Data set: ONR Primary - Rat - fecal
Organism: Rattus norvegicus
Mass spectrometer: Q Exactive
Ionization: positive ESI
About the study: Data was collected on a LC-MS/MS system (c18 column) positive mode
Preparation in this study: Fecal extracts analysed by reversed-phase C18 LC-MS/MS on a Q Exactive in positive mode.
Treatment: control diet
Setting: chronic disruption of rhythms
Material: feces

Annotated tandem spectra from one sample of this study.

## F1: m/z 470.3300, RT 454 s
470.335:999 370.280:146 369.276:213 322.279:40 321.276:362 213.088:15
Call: No annotation.

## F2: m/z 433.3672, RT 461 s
415.358:318[C28H47O2+] 397.347:999[C28H45O+] 285.221:212 219.211:661[C16H27+] 173.132:160[C13H17+] 163.149:173[C12H19+] 161.133:147[C12H17+] 159.117:148[C12H15+] 135.117:174[C10H15+] 133.102:97[C10H13+] 123.117:168[C9H15+] 121.101:269[C9H13+] 109.101:145[C8H13+] 107.086:442[C8H11+] 97.065:191[C6H9O+] 95.086:388[C7H11+] 93.070:150[C7H9+] 69.070:135[C5H9+]
Call: The ion is C28H49O3+. (p = 0.99)

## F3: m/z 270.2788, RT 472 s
270.279:999[C17H36NO+ precursor] 228.871:30 182.812:27 158.154:326[C9H20NO+] 155.084:26 141.096:26 130.954:33 121.000:24 71.086:250[C5H11+] 57.070:204[C4H9+] 52.001:19
Call: C17H36NO+; most likely C17H35NO as [M+H]+. No structure assigned. (p = 0.96).
Chance of each structure for C17H35NO [M+H]+: N,N-bis(2-ethylhexyl)formamide, CCCCC(CC)CN(C=O)CC(CC)CCCC (0.28); N,N-dioctylformamide, CCCCCCCCN(C=O)CCCCCCCC (0.06); N-octylnonanamide, CCCCCCCCNC(=O)CCCCCCCC (0.04); not listed (0.62)

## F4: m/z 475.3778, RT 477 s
439.358:46[C30H47O2+] 291.234:107 175.149:50[C13H19+] 169.123:34 161.133:42[C12H17+] 151.112:50[C10H15O+] 149.133:166[C11H17+] 147.117:46[C11H15+] 135.117:168[C10H15+] 133.102:48[C10H13+] 123.117:999[C9H15+] 121.102:99[C9H13+] 109.101:419[C8H13+] 107.086:135[C8H11+] 97.101:37 95.086:175[C7H11+] 93.070:80[C7H9+] 81.070:225[C6H9+]
Call: The ion is C30H51O4+. (p = 0.98)

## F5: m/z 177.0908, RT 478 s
177.091:999[C11H13O2+ precursor] 164.015:16 162.069:21 159.081:32[C11H11O+] 153.938:32 149.096:209[C10H13O+] 135.926:18 121.101:24[C9H13+] 121.065:126[C8H9O+] 119.049:87[C8H7O+] 97.029:21[C5H5O2+] 91.055:19[C7H7+] 88.021:23 58.066:20
Call: The ion is C11H13O2+. (p = 1.00)

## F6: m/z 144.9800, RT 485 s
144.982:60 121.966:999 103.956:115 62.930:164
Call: No annotation.

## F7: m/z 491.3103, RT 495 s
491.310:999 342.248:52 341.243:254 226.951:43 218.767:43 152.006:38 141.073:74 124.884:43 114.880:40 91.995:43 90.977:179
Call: No annotation.

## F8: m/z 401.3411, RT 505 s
401.341:280[C27H45O2+ precursor] 384.335:151 383.331:999[C27H43O+] 365.319:226[C27H41+] 289.253:52[C20H33O+] 275.238:52[C19H31O+] 213.164:44[C16H21+] 163.112:50[C11H15O+] 157.101:117[C12H13+] 147.117:37 133.101:172[C10H13+] 121.102:51[C9H13+] 109.101:141[C8H13+] 105.070:47[C8H9+] 95.086:150[C7H11+] 83.086:42[C6H11+] 81.070:111[C6H9+] 57.070:45[C4H9+]
Call: The ion is C27H45O2+. Class: Steroids and steroid derivatives. (p = 1.00)

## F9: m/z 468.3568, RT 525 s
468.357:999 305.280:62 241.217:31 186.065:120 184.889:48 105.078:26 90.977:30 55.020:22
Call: Unassigned.

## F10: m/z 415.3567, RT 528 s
415.357:264[C28H47O2+ precursor] 397.347:999[C28H45O+] 379.336:421[C28H43+] 289.252:113[C20H33O+] 173.133:96[C13H17+] 171.117:253[C13H15+] 163.112:95[C11H15O+] 147.117:202[C11H15+] 137.096:195[C9H13O+] 135.117:134[C10H15+] 123.117:131[C9H15+] 119.086:306[C9H11+] 111.080:265[C7H11O+] 109.101:253[C8H13+] 107.086:114[C8H11+] 95.086:251[C7H11+] 93.070:98[C7H9+] 81.070:110[C6H9+]
Call: C28H47O2+; most likely C28H46O2 as [M+H]+. No structure assigned. (p = 0.88)

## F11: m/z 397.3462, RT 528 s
397.346:999[C28H45O+ precursor] 379.336:479[C28H43+] 289.253:236[C20H33O+] 171.117:399[C13H15+] 147.117:269[C11H15+] 137.096:263[C9H13O+] 135.117:195[C10H15+] 133.101:199[C10H13+] 123.117:189[C9H15+] 121.101:215[C9H13+] 119.086:564[C9H11+] 111.080:360[C7H11O+] 109.101:413[C8H13+] 97.065:176[C6H9O+] 95.086:411[C7H11+] 83.086:137[C6H11+] 81.070:253[C6H9+] 69.070:143[C5H9+]
Call: The ion is C28H45O+. Class: Steroids and steroid derivatives. (p = 1.00)

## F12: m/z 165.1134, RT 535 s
165.114:732[C8H13N4+ precursor] 153.109:39 148.087:999[C8H10N3+] 147.092:39 142.967:284 133.975:61 131.837:36 125.082:62[C5H9N4+] 124.087:817[C6H10N3+] 116.972:96 115.964:404 107.060:599[C6H7N2+] 86.002:35 83.061:450[C4H7N2+] 73.075:39 72.937:34 59.061:72[C2H7N2+] 53.916:32
Call: The ion is C8H13N4+. (p = 1.00)
